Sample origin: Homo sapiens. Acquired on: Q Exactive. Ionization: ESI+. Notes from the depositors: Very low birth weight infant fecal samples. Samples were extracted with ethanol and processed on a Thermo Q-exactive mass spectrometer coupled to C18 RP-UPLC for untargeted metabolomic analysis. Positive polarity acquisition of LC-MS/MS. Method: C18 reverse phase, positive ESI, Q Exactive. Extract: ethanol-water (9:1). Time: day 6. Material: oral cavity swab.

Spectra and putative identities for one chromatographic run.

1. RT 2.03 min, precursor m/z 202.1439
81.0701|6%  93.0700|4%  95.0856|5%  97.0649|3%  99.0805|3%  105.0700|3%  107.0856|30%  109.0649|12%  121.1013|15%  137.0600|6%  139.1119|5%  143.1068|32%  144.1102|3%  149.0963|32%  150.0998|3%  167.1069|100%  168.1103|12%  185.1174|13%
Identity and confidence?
Likely formula C10H16O3 ([M+NH4]+, ion C10H20NO3+). Estimated probability 0.99.
Fragment ions: 185.1174 C10H17O3+ loss of NH3; 167.1069 C10H15O2+ loss of H2O + NH3; 149.0963 C10H13O+ loss of 2 H2O + NH3; 143.1068 C8H15O2+ loss of C2H5NO; 139.1119 C9H15O+ loss of CH5NO2; 121.1013 C9H13+ loss of CH7NO3; 109.0649 C7H9O+ loss of C3H11NO2; 107.0856 C8H11+ loss of C2H9NO3; 95.0856 C7H11+; 81.0701 C6H9+

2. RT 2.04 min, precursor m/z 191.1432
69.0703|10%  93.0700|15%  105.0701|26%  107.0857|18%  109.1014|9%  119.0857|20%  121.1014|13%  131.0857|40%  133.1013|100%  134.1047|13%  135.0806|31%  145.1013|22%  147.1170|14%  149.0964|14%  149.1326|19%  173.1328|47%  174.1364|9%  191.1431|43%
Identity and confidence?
The ion is C13H19O+. Estimated probability 1.00.
Fragment ions: 191.1431 C13H19O+ precursor; 173.1328 C13H17+ loss of H2O; 149.1326 C11H17+ loss of C2H2O; 149.0964 C10H13O+ loss of C3H6; 147.1170 C11H15+ loss of C2H4O; 145.1013 C11H13+ loss of C2H6O; 135.0806 C9H11O+ loss of C4H8; 133.1013 C10H13+ loss of C3H6O; 131.0857 C10H11+ loss of C3H8O; 121.1014 C9H13+ loss of C4H6O; 119.0857 C9H11+ loss of C4H8O; 109.1014 C8H13+ loss of C5H6O; 107.0857 C8H11+ loss of C5H8O; 105.0701 C8H9+ loss of C5H10O; 93.0700 C7H9+ loss of C6H10O; 69.0703 C5H9+

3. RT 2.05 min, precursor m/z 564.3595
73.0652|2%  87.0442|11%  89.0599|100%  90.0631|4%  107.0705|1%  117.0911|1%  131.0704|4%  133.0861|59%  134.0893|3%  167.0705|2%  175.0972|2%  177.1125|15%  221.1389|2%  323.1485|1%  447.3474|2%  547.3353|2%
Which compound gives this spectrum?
[M+NH4]+, C24H50O13, OCCOCCOCCOCCOCCOCCOCCOCCOCCOCCOCCOCCO, dodecaethylene glycol [level 2].
Fragment ions: 547.3353 C24H51O13+ loss of NH3; 221.1389 C10H21O5+; 177.1125 C8H17O4+; 175.0972 C8H15O4+; 133.0861 C6H13O3+; 131.0704 C6H11O3+; 117.0911 C6H13O2+; 89.0599 C4H9O2+; 87.0442 C4H7O2+; 73.0652 C4H9O+

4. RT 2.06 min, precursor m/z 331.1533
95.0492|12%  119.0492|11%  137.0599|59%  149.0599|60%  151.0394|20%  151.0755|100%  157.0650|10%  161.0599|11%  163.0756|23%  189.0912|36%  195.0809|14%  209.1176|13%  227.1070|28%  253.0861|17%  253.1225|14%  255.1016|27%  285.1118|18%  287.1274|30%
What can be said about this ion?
The ion is C19H23O5+. Estimated probability 1.00.
Fragment ions: 287.1274 C17H19O4+ loss of C2H4O; 285.1118 C17H17O4+ loss of C2H6O; 255.1016 C16H15O3+ loss of C3H8O2; 253.1225 C17H17O2+ loss of C2H6O3; 253.0861 C16H13O3+ loss of C3H10O2; 227.1070 C15H15O2+; 209.1176 C12H17O3+; 195.0809 C14H11O+; 189.0912 C12H13O2+; 163.0756 C10H11O2+; 161.0599 C10H9O2+; 157.0650 C11H9O+; 151.0755 C9H11O2+; 151.0394 C8H7O3+; 149.0599 C9H9O2+; 137.0599 C8H9O2+; 119.0492 C8H7O+; 95.0492 C6H7O+

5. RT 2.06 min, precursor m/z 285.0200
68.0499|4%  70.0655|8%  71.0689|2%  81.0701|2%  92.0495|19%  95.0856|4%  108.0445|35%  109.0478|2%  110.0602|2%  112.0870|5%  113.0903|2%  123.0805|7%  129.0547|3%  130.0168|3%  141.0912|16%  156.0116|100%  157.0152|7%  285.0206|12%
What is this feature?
Formula C10H9ClN4O2S, ion [M+H]+. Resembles Sulfachloropyridazine (Nc1ccc(S(=O)(=O)Nc2ccc(Cl)nn2)cc1) but not peak for peak; possibly an isomer. Alternative with the same formula: Sulfaclozine (Nc1ccc(S(=O)(=O)Nc2cncc(Cl)n2)cc1).
Fragment ions: 285.0206 C10H10ClN4O2S+ precursor; 156.0116 C6H6NO2S+; 130.0168 C4H5ClN3+; 110.0602 C6H8NO+; 108.0445 C6H6NO+; 92.0495 C6H6N+; 68.0499 C4H6N+

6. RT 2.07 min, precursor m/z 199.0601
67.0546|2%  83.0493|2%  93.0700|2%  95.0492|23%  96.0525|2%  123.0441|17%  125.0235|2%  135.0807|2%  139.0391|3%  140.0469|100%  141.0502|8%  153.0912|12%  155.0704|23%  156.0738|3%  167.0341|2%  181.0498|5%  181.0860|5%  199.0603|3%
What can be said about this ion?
C9H10O5, seen as [M+H]+. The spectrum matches Syringic acid, COc1cc(C(=O)O)cc(OC)c1O (MSI level 2).
Fragment ions: 199.0603 C9H11O5+ precursor; 181.0498 C9H9O4+ loss of H2O; 167.0341 C8H7O4+ loss of CH4O; 155.0704 C8H11O3+ loss of CO2; 140.0469 C7H8O3+•; 139.0391 C7H7O3+ loss of C2H4O2; 125.0235 C6H5O3+ loss of C3H6O2; 123.0441 C7H7O2+ loss of C2H4O3; 95.0492 C6H7O+

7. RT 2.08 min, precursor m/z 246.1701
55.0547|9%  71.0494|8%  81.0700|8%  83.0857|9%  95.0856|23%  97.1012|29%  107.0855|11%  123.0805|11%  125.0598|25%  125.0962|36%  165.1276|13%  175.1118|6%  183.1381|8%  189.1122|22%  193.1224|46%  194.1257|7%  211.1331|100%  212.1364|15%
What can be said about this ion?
Likely formula C12H20O4 ([M+NH4]+, ion C12H24NO4+). Estimated probability 0.99.
Fragment ions: 211.1331 C12H19O3+ loss of H2O + NH3; 193.1224 C12H17O2+ loss of 2 H2O + NH3; 189.1122 C9H17O4+ loss of C3H7N; 183.1381 C11H19O2+ loss of CH5NO2; 175.1118 C12H15O+ loss of H9NO3; 165.1276 C11H17O+ loss of CH7NO3; 125.0962 C8H13O+; 125.0598 C7H9O2+; 107.0855 C8H11+; 97.1012 C7H13+; 95.0856 C7H11+; 83.0857 C6H11+; 81.0700 C6H9+; 71.0494 C4H7O+; 55.0547 C4H7+

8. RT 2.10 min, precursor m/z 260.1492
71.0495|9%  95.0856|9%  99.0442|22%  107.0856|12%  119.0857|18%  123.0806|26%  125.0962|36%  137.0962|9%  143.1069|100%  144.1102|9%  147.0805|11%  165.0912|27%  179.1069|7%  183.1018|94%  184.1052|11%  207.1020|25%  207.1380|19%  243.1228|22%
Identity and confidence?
The ion is C12H22NO5+. Estimated probability 1.00.
Fragment ions: 243.1228 C12H19O5+ loss of NH3; 207.1020 C12H15O3+ loss of 2 H2O + NH3; 183.1018 C10H15O3+ loss of C2H7NO2; 179.1069 C11H15O2+ loss of CH7NO3; 165.0912 C10H13O2+ loss of C2H9NO3; 147.0805 C10H11O+; 143.1069 C8H15O2+; 137.0962 C9H13O+; 125.0962 C8H13O+; 119.0857 C9H11+; 107.0856 C8H11+; 99.0442 C5H7O2+; 95.0856 C7H11+; 71.0495 C4H7O+

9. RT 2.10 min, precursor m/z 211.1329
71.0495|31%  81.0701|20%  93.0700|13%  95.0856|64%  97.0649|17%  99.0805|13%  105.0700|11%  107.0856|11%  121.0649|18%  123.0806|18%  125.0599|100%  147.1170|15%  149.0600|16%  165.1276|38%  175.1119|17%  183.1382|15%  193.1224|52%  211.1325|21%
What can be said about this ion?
The ion is C12H19O3+. Estimated probability 1.00.
Fragment ions: 211.1325 C12H19O3+ precursor; 193.1224 C12H17O2+ loss of H2O; 183.1382 C11H19O2+ loss of CO; 175.1119 C12H15O+ loss of 2 H2O; 165.1276 C11H17O+ loss of CH2O2; 149.0600 C9H9O2+ loss of C3H10O; 147.1170 C11H15+ loss of CH2O2 + H2O; 125.0599 C7H9O2+ loss of C5H10O; 121.0649 C8H9O+ loss of C4H10O2; 107.0856 C8H11+; 105.0700 C8H9+; 99.0805 C6H11O+; 97.0649 C6H9O+; 95.0856 C7H11+; 93.0700 C7H9+; 81.0701 C6H9+; 71.0495 C4H7O+

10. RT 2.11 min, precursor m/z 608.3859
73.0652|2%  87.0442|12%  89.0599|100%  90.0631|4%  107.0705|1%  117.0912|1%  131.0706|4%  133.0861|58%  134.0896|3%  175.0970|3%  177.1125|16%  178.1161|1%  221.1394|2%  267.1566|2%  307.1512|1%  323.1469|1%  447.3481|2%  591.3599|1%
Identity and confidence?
Level 3: C26H54O14 | [M+NH4]+ | HO-PEG13-OH or isomer | OCCOCCOCCOCCOCCOCCOCCOCCOCCOCCOCCOCCOCCO.
Fragment ions: 221.1394 C10H21O5+; 177.1125 C8H17O4+; 133.0861 C6H13O3+; 117.0912 C6H13O2+; 89.0599 C4H9O2+; 87.0442 C4H7O2+; 73.0652 C4H9O+

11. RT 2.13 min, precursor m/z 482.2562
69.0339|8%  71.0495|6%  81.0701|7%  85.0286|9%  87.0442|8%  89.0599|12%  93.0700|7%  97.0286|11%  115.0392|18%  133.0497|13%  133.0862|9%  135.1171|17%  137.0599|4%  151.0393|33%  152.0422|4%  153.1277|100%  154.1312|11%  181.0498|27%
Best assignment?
Likely formula C21H36O11 ([M+NH4]+, ion C21H40NO11+). Estimated probability 0.98.
Fragment ions: 181.0498 C9H9O4+; 153.1277 C10H17O+; 151.0393 C8H7O3+; 135.1171 C10H15+; 133.0862 C6H13O3+; 133.0497 C5H9O4+; 115.0392 C5H7O3+; 97.0286 C5H5O2+; 93.0700 C7H9+; 89.0599 C4H9O2+; 87.0442 C4H7O2+; 85.0286 C4H5O2+; 81.0701 C6H9+; 71.0495 C4H7O+; 69.0339 C4H5O+

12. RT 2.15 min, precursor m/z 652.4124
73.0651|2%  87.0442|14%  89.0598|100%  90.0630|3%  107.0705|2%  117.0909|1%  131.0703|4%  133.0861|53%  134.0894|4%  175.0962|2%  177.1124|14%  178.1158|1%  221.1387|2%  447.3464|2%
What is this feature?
C28H58O15, [M+NH4]+: HO-PEG14-OH or an isomer (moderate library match). OCCOCCOCCOCCOCCOCCOCCOCCOCCOCCOCCOCCOCCOCCO.
Fragment ions: 221.1387 C10H21O5+; 177.1124 C8H17O4+; 175.0962 C8H15O4+; 133.0861 C6H13O3+; 131.0703 C6H11O3+; 117.0909 C6H13O2+; 89.0598 C4H9O2+; 87.0442 C4H7O2+; 73.0651 C4H9O+

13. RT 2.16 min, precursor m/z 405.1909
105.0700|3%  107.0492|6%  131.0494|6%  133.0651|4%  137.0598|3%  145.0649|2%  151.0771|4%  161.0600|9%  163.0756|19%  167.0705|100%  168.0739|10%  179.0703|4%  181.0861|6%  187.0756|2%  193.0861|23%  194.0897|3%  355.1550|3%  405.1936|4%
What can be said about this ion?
The ion is C22H29O7+. Estimated probability 1.00.
Fragment ions: 405.1936 C22H29O7+ precursor; 193.0861 C11H13O3+; 181.0861 C10H13O3+; 167.0705 C9H11O3+; 163.0756 C10H11O2+; 161.0600 C10H9O2+; 133.0651 C9H9O+; 131.0494 C9H7O+; 107.0492 C7H7O+

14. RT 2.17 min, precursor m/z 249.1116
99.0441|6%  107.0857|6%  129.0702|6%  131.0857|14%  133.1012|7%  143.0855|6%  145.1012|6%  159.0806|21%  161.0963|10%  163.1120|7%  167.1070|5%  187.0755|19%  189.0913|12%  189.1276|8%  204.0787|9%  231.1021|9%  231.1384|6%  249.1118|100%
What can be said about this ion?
The ion is C14H17O4+. Estimated probability 0.99.
Fragment ions: 249.1118 C14H17O4+ precursor; 231.1021 C14H15O3+ loss of H2O; 204.0787 C12H12O3+•; 189.0913 C12H13O2+ loss of C2H4O2; 187.0755 C12H11O2+ loss of C2H6O2; 167.1070 C10H15O2+ loss of C4H2O2; 163.1120 C11H15O+ loss of C3H2O3; 161.0963 C11H13O+ loss of C3H4O3; 159.0806 C11H11O+ loss of C3H6O3; 145.1012 C11H13+; 143.0855 C11H11+; 133.1012 C10H13+; 131.0857 C10H11+; 129.0702 C10H9+; 107.0857 C8H11+; 99.0441 C5H7O2+

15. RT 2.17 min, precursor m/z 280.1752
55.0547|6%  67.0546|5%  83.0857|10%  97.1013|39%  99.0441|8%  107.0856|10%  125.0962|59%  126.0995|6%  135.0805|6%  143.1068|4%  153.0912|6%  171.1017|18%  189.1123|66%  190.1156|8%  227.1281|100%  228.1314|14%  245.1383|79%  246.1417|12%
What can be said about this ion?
Likely formula C12H22O6 ([M+NH4]+, ion C12H26NO6+). Estimated probability 1.00.
Fragment ions: 245.1383 C12H21O5+ loss of H2O + NH3; 227.1281 C12H19O4+ loss of 2 H2O + NH3; 189.1123 C9H17O4+ loss of C3H9NO2; 171.1017 C9H15O3+; 153.0912 C9H13O2+; 143.1068 C8H15O2+; 135.0805 C9H11O+; 125.0962 C8H13O+; 107.0856 C8H11+; 99.0441 C5H7O2+; 97.1013 C7H13+; 83.0857 C6H11+; 67.0546 C5H7+; 55.0547 C4H7+

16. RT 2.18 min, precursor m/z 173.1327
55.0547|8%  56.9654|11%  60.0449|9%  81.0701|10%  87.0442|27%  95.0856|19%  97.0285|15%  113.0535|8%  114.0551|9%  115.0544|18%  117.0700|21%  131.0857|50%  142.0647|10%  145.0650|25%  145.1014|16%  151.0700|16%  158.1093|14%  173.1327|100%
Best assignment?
The ion is C13H17+. Estimated probability 0.99.
Fragment ions: 173.1327 C13H17+ precursor; 158.1093 C12H14+•; 145.1014 C11H13+ loss of C2H4; 131.0857 C10H11+ loss of C3H6; 117.0700 C9H9+ loss of C4H8; 115.0544 C9H7+ loss of C4H10; 95.0856 C7H11+ loss of C6H6; 81.0701 C6H9+ loss of C7H8; 55.0547 C4H7+

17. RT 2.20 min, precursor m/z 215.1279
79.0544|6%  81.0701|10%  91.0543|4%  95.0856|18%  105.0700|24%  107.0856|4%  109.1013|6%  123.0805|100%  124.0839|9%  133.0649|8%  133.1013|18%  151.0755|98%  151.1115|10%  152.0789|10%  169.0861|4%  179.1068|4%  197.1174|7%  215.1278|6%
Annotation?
The ion is C11H19O4+. Estimated probability 1.00.
Fragment ions: 215.1278 C11H19O4+ precursor; 197.1174 C11H17O3+ loss of H2O; 179.1068 C11H15O2+ loss of 2 H2O; 151.1115 C10H15O+ loss of CH2O2 + H2O; 151.0755 C9H11O2+ loss of C2H8O2; 133.1013 C10H13+ loss of CH6O4; 133.0649 C9H9O+ loss of C2H10O3; 109.1013 C8H13+; 107.0856 C8H11+; 105.0700 C8H9+; 95.0856 C7H11+; 81.0701 C6H9+; 79.0544 C6H7+

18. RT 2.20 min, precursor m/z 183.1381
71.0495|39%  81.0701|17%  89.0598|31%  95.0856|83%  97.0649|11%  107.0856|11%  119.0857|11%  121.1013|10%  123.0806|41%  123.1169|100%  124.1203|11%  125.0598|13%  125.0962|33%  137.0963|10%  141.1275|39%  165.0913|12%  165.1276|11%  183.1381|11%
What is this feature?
Likely formula C11H18O2 ([M+H]+, ion C11H19O2+). Estimated probability 0.81.
Fragment ions: 183.1381 C11H19O2+ precursor; 165.1276 C11H17O+ loss of H2O; 141.1275 C9H17O+ loss of C2H2O; 137.0963 C9H13O+ loss of C2H6O; 125.0962 C8H13O+ loss of C3H6O; 125.0598 C7H9O2+ loss of C4H10; 123.1169 C9H15+ loss of C2H4O2; 121.1013 C9H13+ loss of C2H6O2; 119.0857 C9H11+ loss of C2H8O2; 107.0856 C8H11+ loss of C3H8O2; 97.0649 C6H9O+ loss of C5H10O; 95.0856 C7H11+ loss of C4H8O2; 81.0701 C6H9+; 71.0495 C4H7O+
Ranked candidates for C11H18O2 [M+H]+: 6-(3-hexenyl)tetrahydro-2H-pyran-2-one, CCC=CCCC1CCCC(=O)O1 (11%); other (89%)

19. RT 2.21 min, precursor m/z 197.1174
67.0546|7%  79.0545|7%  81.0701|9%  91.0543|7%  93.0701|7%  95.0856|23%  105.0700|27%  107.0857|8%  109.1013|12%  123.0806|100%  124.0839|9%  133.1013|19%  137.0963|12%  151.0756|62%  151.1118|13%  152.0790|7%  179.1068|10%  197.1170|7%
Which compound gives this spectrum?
The ion is C11H17O3+. Estimated probability 1.00.
Fragment ions: 197.1170 C11H17O3+ precursor; 179.1068 C11H15O2+ loss of H2O; 151.1118 C10H15O+ loss of CH2O2; 151.0756 C9H11O2+ loss of C2H6O; 137.0963 C9H13O+ loss of C2H4O2; 133.1013 C10H13+ loss of CH2O2 + H2O; 109.1013 C8H13+ loss of C3H4O3; 107.0857 C8H11+ loss of C3H6O3; 105.0700 C8H9+ loss of C3H8O3; 95.0856 C7H11+; 93.0701 C7H9+; 91.0543 C7H7+; 81.0701 C6H9+; 79.0545 C6H7+; 67.0546 C5H7+

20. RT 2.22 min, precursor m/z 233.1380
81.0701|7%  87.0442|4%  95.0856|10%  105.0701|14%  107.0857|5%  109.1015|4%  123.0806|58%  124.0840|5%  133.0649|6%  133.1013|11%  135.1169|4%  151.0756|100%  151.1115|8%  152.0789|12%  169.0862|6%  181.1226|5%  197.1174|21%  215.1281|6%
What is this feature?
Likely formula C11H20O5 ([M+H]+, ion C11H21O5+). Estimated probability 0.98.
Fragment ions: 215.1281 C11H19O4+ loss of H2O; 197.1174 C11H17O3+ loss of 2 H2O; 169.0862 C9H13O3+ loss of C2H8O2; 151.1115 C10H15O+ loss of CH6O4; 151.0756 C9H11O2+ loss of C2H10O3; 133.1013 C10H13+; 133.0649 C9H9O+; 109.1015 C8H13+; 107.0857 C8H11+; 105.0701 C8H9+; 95.0856 C7H11+; 81.0701 C6H9+

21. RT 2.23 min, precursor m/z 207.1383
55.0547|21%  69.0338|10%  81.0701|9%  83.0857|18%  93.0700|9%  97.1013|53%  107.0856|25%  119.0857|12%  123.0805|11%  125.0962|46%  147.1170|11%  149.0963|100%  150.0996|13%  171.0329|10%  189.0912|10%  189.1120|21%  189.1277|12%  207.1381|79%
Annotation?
The ion is C13H19O2+. Estimated probability 1.00.
Fragment ions: 207.1381 C13H19O2+ precursor; 189.1277 C13H17O+ loss of H2O; 149.0963 C10H13O+ loss of C3H6O; 147.1170 C11H15+ loss of C2H4O2; 125.0962 C8H13O+ loss of C5H6O; 119.0857 C9H11+ loss of C4H8O2; 107.0856 C8H11+; 97.1013 C7H13+; 93.0700 C7H9+; 83.0857 C6H11+; 81.0701 C6H9+; 69.0338 C4H5O+; 55.0547 C4H7+

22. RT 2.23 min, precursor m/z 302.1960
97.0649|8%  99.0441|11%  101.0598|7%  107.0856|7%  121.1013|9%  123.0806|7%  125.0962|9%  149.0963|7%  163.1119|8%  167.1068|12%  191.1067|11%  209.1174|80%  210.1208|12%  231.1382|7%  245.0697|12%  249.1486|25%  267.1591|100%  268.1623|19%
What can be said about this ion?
Likely formula C15H24O5 ([M+NH4]+, ion C15H28NO5+). Estimated probability 0.97.
Fragment ions: 267.1591 C15H23O4+ loss of H2O + NH3; 249.1486 C15H21O3+ loss of 2 H2O + NH3; 231.1382 C15H19O2+ loss of H9NO3; 209.1174 C12H17O3+ loss of C3H11NO2; 191.1067 C12H15O2+; 167.1068 C10H15O2+; 163.1119 C11H15O+; 149.0963 C10H13O+; 125.0962 C8H13O+; 121.1013 C9H13+; 107.0856 C8H11+; 101.0598 C5H9O2+; 99.0441 C5H7O2+; 97.0649 C6H9O+

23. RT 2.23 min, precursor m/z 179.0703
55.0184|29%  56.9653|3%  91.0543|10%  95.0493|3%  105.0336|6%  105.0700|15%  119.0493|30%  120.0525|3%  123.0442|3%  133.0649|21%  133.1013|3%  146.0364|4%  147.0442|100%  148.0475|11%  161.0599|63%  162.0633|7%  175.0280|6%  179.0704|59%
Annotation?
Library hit: Coniferyl aldehyde; C10H10O3; [M+H]+; COc1cc(C=CC=O)ccc1O.
Fragment ions: 179.0704 C10H11O3+ precursor; 161.0599 C10H9O2+ loss of H2O; 147.0442 C9H7O2+ coumaroyl acylium; 133.0649 C9H9O+ loss of CH2O2; 123.0442 C7H7O2+ loss of C3H4O; 119.0493 C8H7O+ loss of C2H4O2; 105.0700 C8H9+ loss of C2H2O3; 95.0493 C6H7O+ loss of C4H4O2; 91.0543 C7H7+ benzyl/tropylium; 55.0184 C3H3O+

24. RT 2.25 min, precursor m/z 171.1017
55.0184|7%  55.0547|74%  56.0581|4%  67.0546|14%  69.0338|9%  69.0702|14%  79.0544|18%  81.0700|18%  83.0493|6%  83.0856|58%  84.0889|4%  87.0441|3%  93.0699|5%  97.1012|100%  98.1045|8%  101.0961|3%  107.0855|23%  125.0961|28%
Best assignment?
The ion is C9H15O3+. Estimated probability 1.00.
Fragment ions: 125.0961 C8H13O+ loss of CH2O2; 107.0855 C8H11+ loss of CH2O2 + H2O; 97.1012 C7H13+ loss of C2H2O3; 93.0699 C7H9+ loss of C2H6O3; 83.0856 C6H11+ loss of C3H4O3; 83.0493 C5H7O+ loss of C4H8O2; 81.0700 C6H9+ loss of C3H6O3; 79.0544 C6H7+ loss of C3H8O3; 69.0702 C5H9+; 69.0338 C4H5O+; 67.0546 C5H7+; 55.0547 C4H7+; 55.0184 C3H3O+

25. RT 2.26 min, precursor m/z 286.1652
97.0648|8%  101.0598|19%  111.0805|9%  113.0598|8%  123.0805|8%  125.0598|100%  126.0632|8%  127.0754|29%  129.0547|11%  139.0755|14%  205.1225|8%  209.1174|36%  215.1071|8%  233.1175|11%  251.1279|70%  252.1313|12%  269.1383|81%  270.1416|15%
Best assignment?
Likely formula C14H20O5 ([M+NH4]+, ion C14H24NO5+). Estimated probability 0.98.
Fragment ions: 269.1383 C14H21O5+ loss of NH3; 251.1279 C14H19O4+ loss of H2O + NH3; 233.1175 C14H17O3+ loss of 2 H2O + NH3; 215.1071 C14H15O2+ loss of H9NO3; 209.1174 C12H17O3+ loss of C2H7NO2; 205.1225 C13H17O2+ loss of CH7NO3; 139.0755 C8H11O2+; 129.0547 C6H9O3+; 127.0754 C7H11O2+; 125.0598 C7H9O2+; 113.0598 C6H9O2+; 111.0805 C7H11O+; 101.0598 C5H9O2+; 97.0648 C6H9O+
Ranked candidates for C14H20O5 [M+NH4]+: CC1(C2CCC(C3(C)CCC(=O)O3)O2)CCC(=O)O1 (47%); other (53%)

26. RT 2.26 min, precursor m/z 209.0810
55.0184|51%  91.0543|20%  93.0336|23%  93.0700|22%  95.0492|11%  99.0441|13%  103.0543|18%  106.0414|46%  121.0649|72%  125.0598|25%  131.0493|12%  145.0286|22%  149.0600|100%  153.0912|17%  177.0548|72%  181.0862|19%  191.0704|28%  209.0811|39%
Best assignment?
The ion is C11H13O4+. Class: Phenols. Estimated probability 1.00.
Fragment ions: 209.0811 C11H13O4+ precursor; 191.0704 C11H11O3+ loss of H2O; 181.0862 C10H13O3+ loss of CO; 177.0548 C10H9O3+ loss of CH4O; 153.0912 C9H13O2+ loss of C2O2; 149.0600 C9H9O2+ loss of C2H4O2; 145.0286 C9H5O2+ loss of C2H8O2; 131.0493 C9H7O+ loss of C2H6O3; 125.0598 C7H9O2+ loss of C4H4O2; 121.0649 C8H9O+ loss of C3H4O3; 106.0414 C7H6O+•; 103.0543 C8H7+; 99.0441 C5H7O2+; 95.0492 C6H7O+; 93.0700 C7H9+; 93.0336 C6H5O+; 91.0543 C7H7+; 55.0184 C3H3O+

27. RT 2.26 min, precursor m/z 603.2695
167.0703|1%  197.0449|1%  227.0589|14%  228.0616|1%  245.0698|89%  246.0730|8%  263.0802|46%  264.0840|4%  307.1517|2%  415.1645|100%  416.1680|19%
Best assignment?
Not annotated.

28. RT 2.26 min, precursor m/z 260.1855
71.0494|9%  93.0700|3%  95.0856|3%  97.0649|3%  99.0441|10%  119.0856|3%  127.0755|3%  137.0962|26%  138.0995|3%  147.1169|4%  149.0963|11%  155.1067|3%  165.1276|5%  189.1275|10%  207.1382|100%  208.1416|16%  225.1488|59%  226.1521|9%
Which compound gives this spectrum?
Likely formula C13H22O4 ([M+NH4]+, ion C13H26NO4+). Estimated probability 0.99.
Fragment ions: 225.1488 C13H21O3+ loss of H2O + NH3; 207.1382 C13H19O2+ loss of 2 H2O + NH3; 189.1275 C13H17O+ loss of H9NO3; 165.1276 C11H17O+ loss of C2H9NO3; 149.0963 C10H13O+; 137.0962 C9H13O+; 99.0441 C5H7O2+; 71.0494 C4H7O+

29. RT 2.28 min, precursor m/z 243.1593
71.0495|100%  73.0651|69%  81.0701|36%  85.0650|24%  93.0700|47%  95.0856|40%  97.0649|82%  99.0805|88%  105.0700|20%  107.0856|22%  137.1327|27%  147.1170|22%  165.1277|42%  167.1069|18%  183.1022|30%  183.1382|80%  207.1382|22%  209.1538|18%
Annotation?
The ion is C13H23O4+. Estimated probability 0.96.
Fragment ions: 207.1382 C13H19O2+ loss of 2 H2O; 183.1382 C11H19O2+ loss of C2H4O2; 183.1022 C10H15O3+ loss of C3H8O; 167.1069 C10H15O2+ loss of C3H8O2; 165.1277 C11H17O+ loss of C2H6O3; 147.1170 C11H15+ loss of C2H8O4; 137.1327 C10H17+; 107.0856 C8H11+; 105.0700 C8H9+; 99.0805 C6H11O+; 97.0649 C6H9O+; 95.0856 C7H11+; 93.0700 C7H9+; 85.0650 C5H9O+; 81.0701 C6H9+; 73.0651 C4H9O+; 71.0495 C4H7O+
